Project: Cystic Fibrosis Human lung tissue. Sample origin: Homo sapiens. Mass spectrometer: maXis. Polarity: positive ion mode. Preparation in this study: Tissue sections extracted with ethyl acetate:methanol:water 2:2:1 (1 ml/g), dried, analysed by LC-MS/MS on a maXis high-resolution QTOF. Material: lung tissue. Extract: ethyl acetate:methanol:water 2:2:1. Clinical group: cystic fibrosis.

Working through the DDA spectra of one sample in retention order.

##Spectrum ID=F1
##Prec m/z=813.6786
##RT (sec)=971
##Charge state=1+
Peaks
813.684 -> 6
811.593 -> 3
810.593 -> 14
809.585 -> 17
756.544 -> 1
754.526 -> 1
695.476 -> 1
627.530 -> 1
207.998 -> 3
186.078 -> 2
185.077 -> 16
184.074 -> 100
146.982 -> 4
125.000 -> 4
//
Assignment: Ion C47H94N2O6P+, likely [M+H]+ of C47H93N2O6P; structure open. Likely class: Sphingolipids.

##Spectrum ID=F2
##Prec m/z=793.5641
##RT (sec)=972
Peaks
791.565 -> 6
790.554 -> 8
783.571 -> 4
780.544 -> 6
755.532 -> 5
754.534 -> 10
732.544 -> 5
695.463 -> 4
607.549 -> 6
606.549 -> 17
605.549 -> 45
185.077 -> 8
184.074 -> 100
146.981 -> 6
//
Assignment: Not annotated.

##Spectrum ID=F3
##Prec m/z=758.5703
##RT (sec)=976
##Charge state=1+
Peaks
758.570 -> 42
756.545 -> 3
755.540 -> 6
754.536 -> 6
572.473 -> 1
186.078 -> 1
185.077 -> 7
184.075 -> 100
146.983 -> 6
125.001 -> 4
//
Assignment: Lipid PC 34:2 (C42H80NO8P, [M+H]+); chains and positions are not fixed.

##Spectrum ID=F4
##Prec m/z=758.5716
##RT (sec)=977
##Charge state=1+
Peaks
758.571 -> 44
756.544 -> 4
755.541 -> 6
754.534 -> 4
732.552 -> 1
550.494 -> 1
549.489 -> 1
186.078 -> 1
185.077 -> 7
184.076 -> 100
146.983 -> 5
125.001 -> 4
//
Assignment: Lipid PC 34:2 (C42H80NO8P, [M+H]+); chains and positions are not fixed.

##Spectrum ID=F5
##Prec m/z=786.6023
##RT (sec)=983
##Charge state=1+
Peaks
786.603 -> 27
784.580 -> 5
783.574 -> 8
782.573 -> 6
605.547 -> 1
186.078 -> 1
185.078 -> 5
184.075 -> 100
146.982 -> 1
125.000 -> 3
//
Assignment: Level 3: PC 36:2 | C44H84NO8P | [M+H]+.

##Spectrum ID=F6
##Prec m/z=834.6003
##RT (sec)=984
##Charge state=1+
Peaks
834.599 -> 35 "C48H85NO8P+ (precursor)"
832.681 -> 6
832.573 -> 7
831.572 -> 17
830.561 -> 11
822.534 -> 6
654.543 -> 5
651.530 -> 9
649.519 -> 7
648.497 -> 5 "C35H71NO7P+"
207.997 -> 15
185.075 -> 7
184.074 -> 100
146.982 -> 12
//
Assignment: Ion C48H85NO8P+, likely [M+H]+ of C48H84NO8P; structure open. Likely class: Glycerophospholipids.

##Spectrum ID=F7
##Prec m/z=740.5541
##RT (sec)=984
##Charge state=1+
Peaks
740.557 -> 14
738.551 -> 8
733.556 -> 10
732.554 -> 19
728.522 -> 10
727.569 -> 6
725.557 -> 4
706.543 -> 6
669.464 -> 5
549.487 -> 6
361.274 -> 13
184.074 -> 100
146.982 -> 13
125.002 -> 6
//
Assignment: The ion is C40H80NNaO7P+. Likely class: Glycerophospholipids. Another ion of the same compound would help confirm this.

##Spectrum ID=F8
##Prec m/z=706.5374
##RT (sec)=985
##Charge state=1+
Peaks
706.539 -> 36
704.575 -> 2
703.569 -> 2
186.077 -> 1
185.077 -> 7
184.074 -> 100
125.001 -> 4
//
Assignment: Fragments are those of a phosphatidylcholine. Mass fits PC 30:0, C38H76NO8P, as [M+H]+. Sum composition; the individual chains are not resolved.

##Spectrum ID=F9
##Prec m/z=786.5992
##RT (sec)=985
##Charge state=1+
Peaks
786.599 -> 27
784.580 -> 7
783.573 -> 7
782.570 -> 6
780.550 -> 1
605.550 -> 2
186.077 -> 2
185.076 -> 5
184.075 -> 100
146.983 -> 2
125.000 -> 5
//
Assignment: The ion is C44H85NO8P+. Likely class: Glycerophospholipids.

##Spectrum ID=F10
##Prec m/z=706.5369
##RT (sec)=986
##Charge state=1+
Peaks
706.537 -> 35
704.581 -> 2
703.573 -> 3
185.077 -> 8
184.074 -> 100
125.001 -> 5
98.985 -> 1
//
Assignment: PC 30:0, C38H76NO8P, [M+H]+; phosphatidylcholine by its class-specific fragments.

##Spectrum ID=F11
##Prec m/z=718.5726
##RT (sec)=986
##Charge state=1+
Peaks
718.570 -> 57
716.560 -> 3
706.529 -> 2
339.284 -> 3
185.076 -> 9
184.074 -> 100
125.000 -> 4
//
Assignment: ether phosphatidylcholine; PC O-32:1; C40H80NO7P; [M+H]+.

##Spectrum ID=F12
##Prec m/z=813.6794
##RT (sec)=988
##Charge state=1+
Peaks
813.680 -> 10 "C47H94N2O6P+ (precursor)"
810.591 -> 9
809.586 -> 8
780.547 -> 5
758.571 -> 5
629.543 -> 3
628.538 -> 11
627.532 -> 11
341.305 -> 5 "C21H41O3+"
207.999 -> 5 "C5H7NO6P+"
186.075 -> 4
185.076 -> 11
184.074 -> 100
146.983 -> 7
//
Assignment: Ion C47H94N2O6P+, likely [M+H]+ of C47H93N2O6P; structure open. Likely class: Sphingolipids.
